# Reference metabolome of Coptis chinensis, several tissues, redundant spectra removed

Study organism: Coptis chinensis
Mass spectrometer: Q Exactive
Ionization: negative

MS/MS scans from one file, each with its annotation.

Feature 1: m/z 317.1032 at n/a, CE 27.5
59.014:123[C2H3O2-] 85.029:909[C4H5O2-] 87.009:316[C3H3O3-] 99.009:94[C4H3O3-] 138.032:81 166.027:100[C8H6O4-•] 167.035:114[C8H7O4- (loss of C9H10O2)] 173.060:144[C11H9O2- (loss of C6H8O4)] 181.123:91 217.087:666[C13H13O3- (loss of C4H4O3)] 225.113:363 243.123:236 257.082:646[C15H13O4- (loss of C2H4O2)] 317.103:999[precursor]
Assignment: Composition C17H17O6-; not identified further.

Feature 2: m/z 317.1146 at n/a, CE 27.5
106.066:736[C7H8N-] 138.056:58[C7H8NO2- (loss of C9H9NO3)] 140.072:137[C7H10NO2- (loss of C9H7NO3)] 150.056:97[C8H8NO2- (loss of C8H9NO3)] 152.035:145[C7H6NO3- (loss of C9H11NO2)] 166.051:104[C8H8NO3- (loss of C8H9NO2)] 167.059:843[C8H9NO3-•] 186.129:137[C13H16N- (loss of C3HNO5)] 201.080:169[C12H11NO2-•] 230.119:277[C14H16NO2- (loss of C2HNO3)] 255.114:356[C15H15N2O2- (loss of CH2O3)] 273.125:408[C15H17N2O3- (loss of CO2)] 299.106:86 317.114:999[precursor]
Assignment: Ion C16H17N2O5-, likely [M-H]- of C16H18N2O5; structure open.

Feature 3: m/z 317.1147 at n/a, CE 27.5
122.061:49[C7H8NO- (loss of C9H9NO4)] 124.077:49[C7H10NO- (loss of C9H7NO4)] 136.077:113[C8H10NO- (loss of C8H7NO4)] 150.056:41[C8H8NO2- (loss of C8H9NO3)] 164.035:23 227.083:99[C13H11N2O2- (loss of C3H6O3)] 240.091:81 243.115:82[C14H15N2O2- (loss of C2H2O3)] 255.114:500[C15H15N2O2- (loss of CH2O3)] 273.125:999[C15H17N2O3- (loss of CO2)] 317.115:249[precursor]
Assignment: Ion C16H17N2O5-, likely [M-H]- of C16H18N2O5; structure open.

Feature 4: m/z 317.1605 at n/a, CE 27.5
59.014:31 99.009:410[C4H3O3-] 125.097:43[C8H13O- (loss of C7H12O6)] 134.037:30 163.113:81[C11H15O- (loss of C4H10O6)] 181.123:264[C11H17O2- (loss of C4H8O5)] 193.051:39 197.119:42[C11H17O3- (loss of C4H8O4)] 199.134:237[C11H19O3- (loss of C4H6O4)] 207.103:365[C12H15O3- (loss of C3H10O4)] 225.113:960[C12H17O4- (loss of C3H8O3)] 242.023:106 243.124:624[C12H19O5- (loss of C3H6O2)] 317.161:999[precursor]
Assignment: Composition C15H25O7-; not identified further.

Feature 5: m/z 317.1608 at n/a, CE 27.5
59.014:67[C2H3O2-] 71.050:28 99.009:234[C4H3O3-] 125.097:94[C8H13O- (loss of C7H12O6)] 163.113:166[C11H15O- (loss of C4H10O6)] 181.123:389[C11H17O2- (loss of C4H8O5)] 197.118:29 199.134:489[C11H19O3- (loss of C4H6O4)] 207.103:469[C12H15O3- (loss of C3H10O4)] 225.113:886[C12H17O4- (loss of C3H8O3)] 243.124:543[C12H19O5- (loss of C3H6O2)] 317.161:999[precursor]
Assignment: Composition C15H25O7-; not identified further.

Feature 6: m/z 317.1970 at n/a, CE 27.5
75.008:35[C2H3O3-] 111.081:32[C7H11O-] 141.092:59[C8H13O2- (loss of C8H16O4)] 143.071:25[C7H11O3- (loss of C9H18O3)] 155.107:40[C9H15O2- (loss of C7H14O4)] 157.087:78[C8H13O3- (loss of C8H16O3)] 187.064:42 219.176:91[C15H23O- (loss of CH6O5)] 237.187:47[C15H25O2- (loss of CH4O4)] 263.165:216[C16H23O3- (loss of 3 H2O)] 273.124:110 281.176:209[C16H25O4- (loss of 2 H2O)] 299.187:200[C16H27O5- (loss of H2O)] 317.197:999[precursor]
Assignment: Ion C16H29O6-, likely [M-H]- of C16H30O6; structure open.
Chance of each structure for C16H30O6 [M-H]-: 0.20 7,9-dihydroxyhexadecanedioic acid, O=C(O)CCCCCCC(O)CC(O)CCCCCC(=O)O; 0.13 O=C(O)CCCCCCC(O)C(O)CCCCCCC(=O)O (in silico); 0.10 7,8-dihydroxyhexadecanedioic acid, O=C(O)CCCCCCCC(O)C(O)CCCCCC(=O)O; 0.57 not listed

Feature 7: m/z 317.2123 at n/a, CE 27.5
60.993:8[CHO3-] 242.795:5 271.207:75[C19H27O- (loss of CH2O2)] 299.202:136[C20H27O2- (loss of H2O)] 317.212:999[precursor]
Assignment: Composition C20H29O3-; not identified further.

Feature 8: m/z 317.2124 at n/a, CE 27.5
52.066:6 59.014:11[C2H3O2-] 60.993:8[CHO3-] 70.041:6 72.082:7 75.922:6 79.003:6 98.947:7 113.061:15[C6H9O2-] 135.082:38[C9H11O- (loss of C11H18O2)] 142.081:6 203.145:16[C14H19O- (loss of C6H10O2)] 314.362:8 317.212:999[precursor]
Assignment: Composition C20H29O3-; not identified further.

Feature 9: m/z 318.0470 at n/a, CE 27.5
59.014:22 81.035:30 83.050:68[C5H7O-] 93.035:25 111.045:553[C6H7O2-] 118.015:79[C3H4NO4-] 127.040:999[C6H7O3- (loss of C5H5NO7)] 137.025:66[C7H5O3- (loss of C4H7NO7)] 155.035:612[C7H7O4- (loss of C4H5NO6)] 199.025:619[C8H7O6- (loss of C3H5NO4)]
Assignment: Level 4: C11H13NO10 | [M-H]-.

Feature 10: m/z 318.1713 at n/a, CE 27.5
72.009:39 91.055:74[C7H7-] 147.045:201[C9H7O2- (loss of C9H17NO2)] 152.108:393[C9H14NO- (loss of C9H10O3)] 164.072:665[C9H10NO2- (loss of C9H14O2)] 170.061:999[C11H8NO- (loss of C7H16O3)] 170.119:26 318.171:586[precursor]
Assignment: Ion C18H24NO4-, likely [M-H]- of C18H25NO4; structure open.
Chance of each structure for C18H25NO4 [M-H]-: 0.19 CCCCCC(=O)CCC(=O)NC(Cc1ccccc1)C(=O)O (in silico); 0.81 not listed

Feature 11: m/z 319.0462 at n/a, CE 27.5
261.004:26 288.999:588 304.023:999[C14H8O8-•] 319.046:775[precursor]
Assignment: Ion C15H11O8-, likely [M-H]- of C15H12O8; structure open.
Chance of each structure for C15H12O8 [M-H]-: 0.34 1,3,5,7-tetrahydroxy-2,6-dimethoxyxanthen-9-one, COc1c(O)cc2c(=O)c3c(O)c(OC)c(O)cc3oc2c1O; 0.12 3,4,5,6-tetrahydroxy-1,2-dimethoxyxanthen-9-one, COc1c(O)c(O)c2oc3c(O)c(O)ccc3c(=O)c2c1OC; 0.09 2,7-Dimethoxy-1,3,6,8-tetrahydroxyxanthone, COc1c(O)cc2oc3cc(O)c(OC)c(O)c3c(=O)c2c1O; 0.05 1,3,6,8-Tetrahydroxy-2,5-dimethoxyxanthone, COc1c(O)cc2oc3c(OC)c(O)cc(O)c3c(=O)c2c1O; 0.40 not listed

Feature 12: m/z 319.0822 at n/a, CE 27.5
59.014:33 83.050:52[C5H7O-] 93.035:283[C6H5O-] 111.045:97[C6H7O2-] 119.050:926[C8H7O-] 137.024:317[C7H5O3- (loss of C9H10O4)] 145.030:251[C9H5O2- (loss of C7H10O5)] 155.035:208[C7H7O4- (loss of C9H8O3)] 163.040:999[C9H7O3- (loss of C7H8O4)] 319.083:390[precursor]
Assignment: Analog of Dattelic acid (O=C(C=Cc1ccc(O)c(O)c1)OC1CC(C(=O)O)=CC(O)C1O); mass difference -15.9949, -O. So [M-H]- of C16H16O7. Suggests one oxygen fewer (a deoxy form).

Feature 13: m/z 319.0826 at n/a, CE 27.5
81.035:24[C5H5O-] 83.050:57[C5H7O-] 93.035:352[C6H5O-] 111.045:153[C6H7O2-] 117.034:21[C8H5O-] 119.050:950[C8H7O-] 137.024:284[C7H5O3- (loss of C9H10O4)] 145.030:238[C9H5O2- (loss of C7H10O5)] 155.035:191[C7H7O4- (loss of C9H8O3)] 163.040:999[C9H7O3- (loss of C7H8O4)] 173.046:20[C7H9O5- (loss of C9H6O2)] 319.083:367[precursor]
Assignment: Level 3: related to the [M-H]- ion of Dattelic acid, O=C(C=Cc1ccc(O)c(O)c1)OC1CC(C(=O)O)=CC(O)C1O, with -O (-15.9949 Da). Ion C16H15O7-, neutral C16H16O7. Likely change: one oxygen fewer (a deoxy form).

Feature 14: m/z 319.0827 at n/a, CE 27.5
83.050:36 93.034:213[C6H5O-] 111.045:123 117.035:98 119.050:231[C8H7O-] 137.025:97[C7H5O3- (loss of C9H10O4)] 139.040:70 145.030:999[C9H5O2- (loss of C7H10O5)] 152.035:20 155.035:110[C7H7O4- (loss of C9H8O3)] 163.040:259[C9H7O3- (loss of C7H8O4)] 183.030:82 247.073:61 319.083:418[precursor]
Assignment: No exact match. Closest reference: 3-O-Feruloylquinic acid, COc1cc(C=CC(=O)OC2CC(O)(C(=O)O)CC(O)C2O)ccc1O ([M-H-H2O]- 349.0929), shifted by -30.0106 (-CH2O). That gives C16H15O7-. The formula is firmer than the structure.

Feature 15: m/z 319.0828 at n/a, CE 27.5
59.014:48 73.029:38 93.035:176[C6H5O-] 111.045:49 117.035:49 119.050:295[C8H7O-] 137.024:89[C7H5O3- (loss of C9H10O4)] 145.030:999[C9H5O2- (loss of C7H10O5)] 155.035:57[C7H7O4- (loss of C9H8O3)] 163.040:264[C9H7O3- (loss of C7H8O4)] 173.046:35[C7H9O5- (loss of C9H6O2)] 319.083:428[precursor]
Assignment: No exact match. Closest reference: 3-O-Feruloylquinic acid, COc1cc(C=CC(=O)OC2CC(O)(C(=O)O)CC(O)C2O)ccc1O ([M-H-H2O]- 349.0929), shifted by -30.0106 (-CH2O). Ion formula C16H15O7-. The link is tentative.

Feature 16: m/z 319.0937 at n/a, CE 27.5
70.030:107[C3H4NO-] 72.009:157[C2H2NO2-] 99.009:107[C4H3O3-] 109.017:668[C5H3NO2-•] 110.025:819[C5H4NO2-] 114.020:122[C4H4NO3-] 116.051:385[C8H6N-] 157.077:121[C10H9N2- (loss of C5H6O6)] 159.092:128[C10H11N2- (loss of C5H4O6)] 203.083:999[C11H11N2O2- (loss of C4H4O4)] 213.104:132[C13H13N2O- (loss of C2H2O5)] 283.073:753[C15H11N2O4- (loss of 2 H2O)] 301.083:505[C15H13N2O5- (loss of H2O)] 319.090:388
Assignment: Ion C15H15N2O6-, likely [M-H]- of C15H16N2O6; structure open.
Chance of each structure for C15H16N2O6 [M-H]-: 0.15 O=C(O)CC(O)C(=O)NC(Cc1c[nH]c2ccccc12)C(=O)O (in silico); 0.08 O=C(CC(O)C(=O)O)NC(Cc1c[nH]c2ccccc12)C(=O)O; 0.77 not listed

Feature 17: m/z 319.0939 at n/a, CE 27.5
93.034:43[C6H5O-] 119.050:43[C8H7O-] 122.061:32 137.024:33 145.030:137[C9H5O2- (loss of C6H10N2O4)] 152.035:408[C7H6NO3- (loss of C8H9NO3)] 163.040:37 183.030:29 232.049:127[C11H8N2O4-•] 244.050:29 247.073:999[C12H11N2O4- (loss of C3H4O2)] 259.073:67[C13H11N2O4- (loss of C2H4O2)] 275.103:28 319.094:742[precursor]
Assignment: Ion C15H15N2O6-, likely [M-H]- of C15H16N2O6; structure open.

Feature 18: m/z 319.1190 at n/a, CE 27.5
99.045:26 125.024:24 138.032:66 166.027:162[C8H6O4-•] 257.082:999[C15H13O4- (loss of C2H6O2)] 275.093:24 319.119:462[precursor]
Assignment: Ion formula probably C17H19O6-.

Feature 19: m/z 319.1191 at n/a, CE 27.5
213.057:48[C13H9O3- (loss of C4H10O3)] 241.051:999[C14H9O4- (loss of C3H10O2)] 256.074:665[C15H12O4-•] 271.098:885[C16H15O4- (loss of CH4O2)]
Assignment: Ion C17H19O6-, likely [M-H]- of C17H20O6; structure open.
Chance of each structure for C17H20O6 [M-H]-: 0.46 1,2-bis(3-methoxy-4-oxidanyl-phenyl)propane-1,3-diol, COc1cc(C(O)C(CO)c2ccc(O)c(OC)c2)ccc1O; 0.05 2,2-bis(4-hydroxy-3-methoxyphenyl)propane-1,3-diol, COc1cc(C(CO)(CO)c2ccc(O)c(OC)c2)ccc1O; 0.04 guaiacylglycerol-beta-guaiacyl ether, COc1cc(C(O)C(CO)Oc2ccccc2OC)ccc1O; 0.04 COc1cc(C(CO)C(O)c2ccc(O)c(CO)c2)ccc1O; 0.41 not listed

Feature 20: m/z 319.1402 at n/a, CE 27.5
59.014:284[C2H3O2-] 71.014:129[C3H3O2-] 89.024:166[C3H5O3-] 101.024:126[C4H5O3-] 111.082:139[C7H11O-] 113.024:57[C5H5O3-] 119.035:58[C4H7O4-] 119.050:74[C8H7O-] 128.044:42 139.077:47[C8H11O2- (loss of C6H12O6)] 145.030:302[C9H5O2- (loss of C5H18O6)] 157.087:571[C8H13O3- (loss of C6H10O5)] 200.029:38 319.140:999[precursor]
Assignment: Composition C14H23O8-; not identified further.

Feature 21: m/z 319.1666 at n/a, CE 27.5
58.030:24[C2H4NO-] 59.014:263[C2H3O2-] 91.055:135[C7H7-] 96.915:14 129.103:538[C6H13N2O- (loss of C11H10O3)] 147.045:135[C9H7O2- (loss of C8H16N2O2)] 153.104:23[C8H13N2O- (loss of C9H10O3)] 154.088:97[C8H12NO2- (loss of C9H11NO2)] 164.072:397[C9H10NO2- (loss of C8H13NO2)] 171.114:342[C8H15N2O2- (loss of C9H8O2)] 233.166:343[C14H21N2O- (loss of C3H2O3)] 275.168:22 301.020:18 319.167:999[precursor]
Assignment: Composition C17H23N2O4-; not identified further.

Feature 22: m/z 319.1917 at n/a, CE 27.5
275.202:999[C18H27O2- (loss of CO2)] 319.192:178[precursor]
Assignment: Composition C19H27O4-; not identified further.

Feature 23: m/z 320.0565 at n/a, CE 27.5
196.077:13 220.077:33[C15H10NO- (loss of C3O4)] 224.073:8 248.072:43[C16H10NO2- (loss of C2O3)] 249.044:33 262.051:34 264.067:300[C16H10NO3- (loss of C2O2)] 276.067:13 277.038:27 277.074:11 290.046:34 290.082:23 292.062:338[C17H10NO4- (loss of CO)] 320.057:999[precursor]
Assignment: Composition C18H10NO5-; not identified further.

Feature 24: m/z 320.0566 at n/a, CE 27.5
234.055:23 249.043:189 261.043:62 262.051:102 275.023:72 276.030:44 277.038:667 289.039:50 290.046:160 291.054:156[C17H9NO4-•] 292.062:306[C17H10NO4- (loss of CO)] 305.033:562 305.068:25 320.057:999[precursor]
Assignment: Composition C18H10NO5-; not identified further.

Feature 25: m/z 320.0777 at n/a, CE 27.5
96.993:43[C4HO3-] 147.045:90[C9H7O2- (loss of C6H7NO5)] 162.056:562[C9H8NO2- (loss of C6H6O5)] 176.072:63[C10H10NO2- (loss of C5H4O5)] 188.072:41[C11H10NO2- (loss of C4H4O5)] 216.067:176[C12H10NO3- (loss of C3H4O4)] 232.061:232[C12H10NO4- (loss of C3H4O3)] 260.056:870[C13H10NO5- (loss of C2H4O2)] 320.078:999[precursor]
Assignment: Composition C15H14NO7-; not identified further.

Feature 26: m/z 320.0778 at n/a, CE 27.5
109.029:229[C6H5O2-] 152.035:25 162.020:40 288.052:999[C14H10NO6- (loss of CH4O)] 320.078:554[precursor]
Assignment: Ion C15H14NO7-, likely [M-H]- of C15H15NO7; structure open.
Chance of each structure for C15H15NO7 [M-H]-: 0.43 COC(=O)CC(c1ccco1)c1c(O)c(C(=O)OC)c[nH]c1=O; 0.06 COC1C=C2c3cc4c(c(O)c3C(=O)NC2C(O)C1O)OCO4; 0.51 not listed

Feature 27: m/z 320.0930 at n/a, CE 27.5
248.073:115 262.051:71 264.067:63[C16H10NO3- (loss of C3H4O)] 275.059:252[C17H9NO3-•] 276.067:535[C17H10NO3- (loss of C2H4O)] 277.074:569[C17H11NO3-•] 290.049:33 290.082:501[C18H12NO3- (loss of CH2O)] 291.091:26 303.054:85 304.062:316[C18H10NO4- (loss of CH4)] 305.070:384[C18H11NO4-•] 318.076:178 320.092:999[precursor]
Assignment: Ion C19H14NO4-, likely [M-H]- of C19H15NO4; structure open.

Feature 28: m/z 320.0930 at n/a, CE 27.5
248.071:135[C16H10NO2- (loss of C3H4O2)] 249.078:29 262.051:74 275.059:210[C17H9NO3-•] 276.067:475[C17H10NO3- (loss of C2H4O)] 277.074:490[C17H11NO3-•] 290.082:389[C18H12NO3- (loss of CH2O)] 291.090:35 292.098:25[C18H14NO3- (loss of CO)] 303.053:71 304.062:239[C18H10NO4- (loss of CH4)] 305.070:315[C18H11NO4-•] 318.077:192 320.093:999[precursor]
Assignment: Ion C19H14NO4-, likely [M-H]- of C19H15NO4; structure open.

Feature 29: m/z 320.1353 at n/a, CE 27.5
72.993:333[C2HO3-] 85.029:194[C4H5O2-] 113.024:354[C5H5O3-] 128.011:37 130.087:999[C6H12NO2- (loss of C7H10O6)] 130.944:75 152.108:39 158.082:43[C7H12NO3- (loss of C6H10O5)] 164.108:56[C10H14NO- (loss of C3H8O7)] 182.119:94[C10H16NO2- (loss of C3H6O6)] 185.962:54 226.109:234[C11H16NO4- (loss of C2H6O4)] 244.119:139[C11H18NO5- (loss of C2H4O3)] 288.110:42[C12H18NO7- (loss of CH4O)]
Assignment: Ion formula probably C13H22NO8-.

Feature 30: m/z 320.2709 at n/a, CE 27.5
65.014:60[C3HN2-] 66.010:16 82.041:422[C3H4N3-] 135.845:9 177.857:10 278.249:347[C18H32NO- (loss of CH2N2)] 279.245:16 289.133:13 320.271:999[precursor]
Assignment: Ion formula probably C19H34N3O-.

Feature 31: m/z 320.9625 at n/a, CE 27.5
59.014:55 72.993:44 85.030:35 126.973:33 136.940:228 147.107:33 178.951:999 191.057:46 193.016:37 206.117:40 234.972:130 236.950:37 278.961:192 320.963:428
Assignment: Unknown.

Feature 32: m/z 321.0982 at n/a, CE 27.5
59.014:70[C2H3O2-] 93.035:30 121.030:57[C7H5O2-] 149.024:186[C8H5O3- (loss of C8H12O4)] 152.011:79 163.040:101[C9H7O3- (loss of C7H10O4)] 164.048:492[C9H8O3-•] 179.072:161[C10H11O3- (loss of C6H6O4)] 193.014:174[C9H5O5- (loss of C7H12O2)] 208.038:999[C10H8O5-•] 223.061:922[C11H11O5- (loss of C5H6O2)] 291.052:320[C14H11O7- (loss of C2H6)] 306.075:87 321.098:842[precursor]
Assignment: Composition C16H17O7-; not identified further.

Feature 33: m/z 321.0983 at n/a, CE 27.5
59.014:478[C2H3O2-] 149.024:245[C8H5O3- (loss of C8H12O4)] 164.048:721[C9H8O3-•] 166.027:27 175.040:73[C10H7O3- (loss of C6H10O4)] 179.071:403[C10H11O3- (loss of C6H6O4)] 181.051:84[C9H9O4- (loss of C7H8O3)] 203.072:110[C12H11O3- (loss of C4H6O4)] 217.050:46[C12H9O4- (loss of C4H8O3)] 223.061:109[C11H11O5- (loss of C5H6O2)] 232.074:45 247.061:172[C13H11O5- (loss of C3H6O2)] 262.084:92[C14H14O5-•] 321.098:999[precursor]
Assignment: Composition C16H17O7-; not identified further.
